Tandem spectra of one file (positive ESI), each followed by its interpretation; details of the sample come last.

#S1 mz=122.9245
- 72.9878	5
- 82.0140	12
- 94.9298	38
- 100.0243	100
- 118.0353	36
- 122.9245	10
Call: Unknown. Eluted at 0.9 min.

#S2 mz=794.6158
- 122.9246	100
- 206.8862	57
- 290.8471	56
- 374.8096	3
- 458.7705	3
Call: Unassigned. Eluted at 1.0 min.

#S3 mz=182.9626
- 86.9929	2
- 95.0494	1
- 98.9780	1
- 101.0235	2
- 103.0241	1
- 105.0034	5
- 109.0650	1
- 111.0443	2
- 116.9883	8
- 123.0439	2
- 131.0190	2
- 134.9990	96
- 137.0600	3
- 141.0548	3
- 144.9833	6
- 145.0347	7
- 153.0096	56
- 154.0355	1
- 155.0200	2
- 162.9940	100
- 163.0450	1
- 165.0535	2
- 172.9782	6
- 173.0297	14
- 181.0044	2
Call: No confident match or formula. Eluted at 0.8 min.

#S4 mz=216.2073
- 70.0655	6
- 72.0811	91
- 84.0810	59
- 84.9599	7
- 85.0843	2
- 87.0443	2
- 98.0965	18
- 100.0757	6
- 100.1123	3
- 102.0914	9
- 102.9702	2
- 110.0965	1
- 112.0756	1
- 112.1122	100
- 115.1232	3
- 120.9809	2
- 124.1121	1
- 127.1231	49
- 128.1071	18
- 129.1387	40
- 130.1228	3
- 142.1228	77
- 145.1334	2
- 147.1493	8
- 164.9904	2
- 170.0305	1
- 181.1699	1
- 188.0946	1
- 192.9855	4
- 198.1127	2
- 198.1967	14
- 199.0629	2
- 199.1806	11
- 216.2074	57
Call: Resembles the [M+H]+ spectrum of spermidine-C5:0 (CCCCC(=O)NCCCCNCCCN, m/z 230.2227); the precursor differs by -CH2. (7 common, 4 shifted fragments) Formula C11H25N3O, [M+H]+. The link is tentative. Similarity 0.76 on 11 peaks. Eluted at 0.9 min.
Assigned peaks: 216.2074: C11H26N3O+ (precursor); 199.1806: C11H23N2O+ (NH3 lost); 198.1967: C11H24N3+ (H2O lost); 142.1228: C8H16NO+ (C3H10N2 lost); 130.1228: C7H16NO+ (C4H10N2 lost); 129.1387: C7H17N2+ (C4H9NO lost); 128.1071: C7H14NO+ (C4H12N2 lost); 127.1231: C7H15N2+ (C4H11NO lost); 115.1232: C6H15N2+; 112.1122: C7H14N+; 102.0914: C5H12NO+; 100.0757: C5H10NO+; 98.0965: C6H12N+; 84.0810: C5H10N+; 72.0811: C4H10N+; 70.0655: C4H8N+

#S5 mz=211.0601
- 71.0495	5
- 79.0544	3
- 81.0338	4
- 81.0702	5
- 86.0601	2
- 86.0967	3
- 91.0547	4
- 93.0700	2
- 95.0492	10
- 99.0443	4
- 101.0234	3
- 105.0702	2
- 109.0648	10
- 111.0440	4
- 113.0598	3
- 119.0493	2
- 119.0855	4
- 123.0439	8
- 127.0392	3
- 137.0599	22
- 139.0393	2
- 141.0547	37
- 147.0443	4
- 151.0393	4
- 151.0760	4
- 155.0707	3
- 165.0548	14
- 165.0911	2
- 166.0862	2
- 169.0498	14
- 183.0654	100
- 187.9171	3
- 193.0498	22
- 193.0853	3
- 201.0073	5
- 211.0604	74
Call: Composition C10H11O5+; not identified further. Estimated probability 1.00. Eluted at 0.7 min.
Assigned peaks: 211.0604: C10H11O5+ (precursor); 193.0498: C10H9O4+ (H2O lost); 183.0654: C9H11O4+ (CO lost); 169.0498: C8H9O4+ (C2H2O lost); 165.0548: C9H9O3+ (CH2O2 lost); 151.0393: C8H7O3+ (C2H4O2 lost); 141.0547: C7H9O3+ (C3H2O2 lost); 137.0599: C8H9O2+ (C2H2O3 lost); 123.0439: C7H7O2+ (C3H4O3 lost); 109.0648: C7H9O+; 99.0443: C5H7O2+; 95.0492: C6H7O+; 81.0702: C6H9+; 71.0495: C4H7O+

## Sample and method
Source: Solanum lycopersicum
Mass spectrometer: Q Exactive
Preparation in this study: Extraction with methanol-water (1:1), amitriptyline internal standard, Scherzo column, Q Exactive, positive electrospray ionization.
Sample metadata: extract: methanol-water (1:1); material: Locular Tissue; method: Scherzo column, positive ESI, Q Exactive
Data set: Tomato Endophyte Positive Mode
